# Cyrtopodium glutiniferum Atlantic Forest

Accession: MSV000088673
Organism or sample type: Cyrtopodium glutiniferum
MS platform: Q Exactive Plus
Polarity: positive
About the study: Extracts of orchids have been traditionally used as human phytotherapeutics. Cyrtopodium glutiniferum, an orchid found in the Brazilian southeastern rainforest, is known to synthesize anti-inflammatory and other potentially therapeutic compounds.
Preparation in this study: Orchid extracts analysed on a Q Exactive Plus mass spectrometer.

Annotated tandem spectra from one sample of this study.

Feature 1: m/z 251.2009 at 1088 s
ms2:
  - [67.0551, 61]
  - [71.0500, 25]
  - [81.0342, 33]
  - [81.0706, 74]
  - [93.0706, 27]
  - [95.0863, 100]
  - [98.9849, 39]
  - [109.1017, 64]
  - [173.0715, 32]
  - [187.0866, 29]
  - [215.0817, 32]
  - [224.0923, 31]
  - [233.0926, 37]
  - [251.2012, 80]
Fragment formulas: 109.1017 C8H13+, 95.0863 C7H11+, 81.0706 C6H9+, 67.0551 C5H7+. Composition C16H27O2+; not identified further. Confidence 1.00.

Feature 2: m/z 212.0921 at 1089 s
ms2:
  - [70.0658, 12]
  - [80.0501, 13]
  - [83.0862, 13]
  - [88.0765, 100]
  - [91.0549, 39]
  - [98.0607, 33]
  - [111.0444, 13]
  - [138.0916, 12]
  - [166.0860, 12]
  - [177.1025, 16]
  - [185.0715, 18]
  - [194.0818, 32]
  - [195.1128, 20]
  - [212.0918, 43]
Assigned ions: 98.0607 C5H8NO+, 91.0549 C7H7+, 88.0765 C4H10NO+. Composition C10H14NO4+; not identified further. Confidence 0.99.

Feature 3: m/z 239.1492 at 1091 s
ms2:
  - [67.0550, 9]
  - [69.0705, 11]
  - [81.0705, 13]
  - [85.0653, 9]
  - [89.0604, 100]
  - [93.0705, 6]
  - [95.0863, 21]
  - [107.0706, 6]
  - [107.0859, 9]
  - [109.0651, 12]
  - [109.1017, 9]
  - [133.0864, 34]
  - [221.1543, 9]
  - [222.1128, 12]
Main product ions: 133.0864 C6H13O3+, 89.0604 C4H9O2+. C10H23O6+; most likely C10H22O6 as [M+H]+. No structure assigned. Confidence 0.98.
Structure candidates for C10H22O6 [M+H]+, most likely first: pentaethylene glycol, OCCOCCOCCOCCOCCO 20%; other 80%

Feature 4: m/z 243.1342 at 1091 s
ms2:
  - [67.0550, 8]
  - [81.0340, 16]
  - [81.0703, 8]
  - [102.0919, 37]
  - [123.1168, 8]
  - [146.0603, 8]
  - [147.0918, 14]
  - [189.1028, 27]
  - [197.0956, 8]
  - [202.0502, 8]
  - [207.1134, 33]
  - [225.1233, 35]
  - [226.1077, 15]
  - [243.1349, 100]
Main product ions: 207.1134 C11H15N2O2+, 189.1028 C11H13N2O+, 102.0919 C5H12NO+, 81.0340 C5H5O+. Composition C11H19N2O4+; not identified further. Confidence 0.98.

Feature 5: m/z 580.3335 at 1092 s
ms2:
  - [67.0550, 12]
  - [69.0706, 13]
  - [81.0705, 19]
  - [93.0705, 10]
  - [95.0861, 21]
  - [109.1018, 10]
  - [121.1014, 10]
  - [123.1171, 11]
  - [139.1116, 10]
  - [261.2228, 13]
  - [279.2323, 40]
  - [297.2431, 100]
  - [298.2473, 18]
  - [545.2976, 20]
Assigned ions: 545.2976 C27H45O11+, 297.2431 C18H33O3+, 279.2323 C18H31O2+, 261.2228 C18H29O+, 95.0861 C7H11+, 81.0705 C6H9+. C27H50NO12+; most likely C27H46O12 as [M+NH4]+. No structure assigned. Confidence 0.99.

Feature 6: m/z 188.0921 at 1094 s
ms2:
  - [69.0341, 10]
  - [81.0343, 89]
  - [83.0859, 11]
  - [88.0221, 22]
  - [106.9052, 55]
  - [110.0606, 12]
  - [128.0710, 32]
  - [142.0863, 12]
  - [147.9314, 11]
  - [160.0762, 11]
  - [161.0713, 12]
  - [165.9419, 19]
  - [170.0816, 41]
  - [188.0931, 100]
Assigned ions: 170.0816 C8H12NO3+, 142.0863 C7H12NO2+, 128.0710 C6H10NO2+, 81.0343 C5H5O+. Composition C8H14NO4+; not identified further. Confidence 0.98.

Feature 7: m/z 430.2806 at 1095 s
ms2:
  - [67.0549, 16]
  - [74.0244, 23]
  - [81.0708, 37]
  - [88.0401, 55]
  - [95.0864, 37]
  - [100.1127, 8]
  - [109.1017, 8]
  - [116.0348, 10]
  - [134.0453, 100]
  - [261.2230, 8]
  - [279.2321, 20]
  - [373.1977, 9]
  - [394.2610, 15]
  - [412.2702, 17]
Assigned ions: 134.0453 C4H8NO4+, 95.0864 C7H11+, 88.0401 C3H6NO2+, 81.0708 C6H9+, 74.0244 C2H4NO2+, 67.0549 C5H7+. C22H40NO7+; most likely C22H39NO7 as [M+H]+. No structure assigned. Likely class: Carboxylic acids and derivatives. Confidence 0.98.

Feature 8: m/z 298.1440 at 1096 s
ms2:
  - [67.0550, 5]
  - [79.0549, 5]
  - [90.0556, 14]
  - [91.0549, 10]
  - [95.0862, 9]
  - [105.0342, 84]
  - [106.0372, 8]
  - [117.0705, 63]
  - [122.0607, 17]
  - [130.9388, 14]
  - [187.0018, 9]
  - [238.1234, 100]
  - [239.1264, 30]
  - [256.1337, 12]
Fragments: 238.1234 C16H16NO+, 105.0342 C7H5O+. C18H20NO3+; most likely C18H19NO3 as [M+H]+. No structure assigned. Likely class: Benzene and substituted derivatives. Confidence 0.99.
Structure candidates for C18H19NO3 [M+H]+, most likely first: [(2S)-2-benzamido-3-phenylpropyl] acetate, CC(=O)OCC(Cc1ccccc1)NC(=O)c1ccccc1 (in silico) 22%; other 78%

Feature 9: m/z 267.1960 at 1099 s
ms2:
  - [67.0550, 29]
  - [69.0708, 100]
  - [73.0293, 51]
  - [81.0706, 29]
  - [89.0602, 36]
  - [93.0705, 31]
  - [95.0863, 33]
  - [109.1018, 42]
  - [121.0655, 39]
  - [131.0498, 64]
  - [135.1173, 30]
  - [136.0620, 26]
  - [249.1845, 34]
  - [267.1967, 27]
Composition C16H27O3+; not identified further. Confidence 1.00.

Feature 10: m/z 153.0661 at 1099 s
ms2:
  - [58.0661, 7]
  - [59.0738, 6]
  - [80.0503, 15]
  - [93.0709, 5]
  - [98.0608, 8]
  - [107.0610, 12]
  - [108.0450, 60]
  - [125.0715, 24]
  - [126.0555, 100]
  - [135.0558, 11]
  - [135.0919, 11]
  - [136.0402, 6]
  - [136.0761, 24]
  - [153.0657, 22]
Main product ions: 135.0558 C7H7N2O+, 126.0555 C6H8NO2+, 125.0715 C6H9N2O+, 108.0450 C6H6NO+, 107.0610 C6H7N2+, 80.0503 C5H6N+. C7H9N2O2+; most likely C7H8N2O2 as [M+H]+. No structure assigned. Confidence 0.83.

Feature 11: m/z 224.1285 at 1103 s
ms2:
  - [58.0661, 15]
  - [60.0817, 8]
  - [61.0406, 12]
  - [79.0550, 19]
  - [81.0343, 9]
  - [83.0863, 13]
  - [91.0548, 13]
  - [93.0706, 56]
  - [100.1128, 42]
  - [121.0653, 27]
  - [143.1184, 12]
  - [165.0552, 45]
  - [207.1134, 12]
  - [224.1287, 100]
Fragments: 165.0552 C9H9O3+, 93.0706 C7H9+. Composition C12H18NO3+; not identified further. Confidence 0.99.

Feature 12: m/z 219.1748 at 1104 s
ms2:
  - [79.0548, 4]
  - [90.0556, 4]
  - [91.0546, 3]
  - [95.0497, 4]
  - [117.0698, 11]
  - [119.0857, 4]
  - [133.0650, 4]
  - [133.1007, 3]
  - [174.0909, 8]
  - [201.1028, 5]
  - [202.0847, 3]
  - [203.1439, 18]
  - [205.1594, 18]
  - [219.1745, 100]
Assigned ions: 205.1594 C14H21O+, 203.1439 C14H19O+. Composition C15H23O+; not identified further. Confidence 1.00.
Structure candidates for C15H24O2 [M+H-H2O]+, most likely first: 3,5-Di-tert-butyl-4-hydroxybenzyl alcohol, CC(C)(C)c1cc(CO)cc(C(C)(C)C)c1O 7%; 2,6-di-tert-butyl-4-methoxyphenol, COc1cc(C(C)(C)C)c(O)c(C(C)(C)C)c1 4%; other 89%
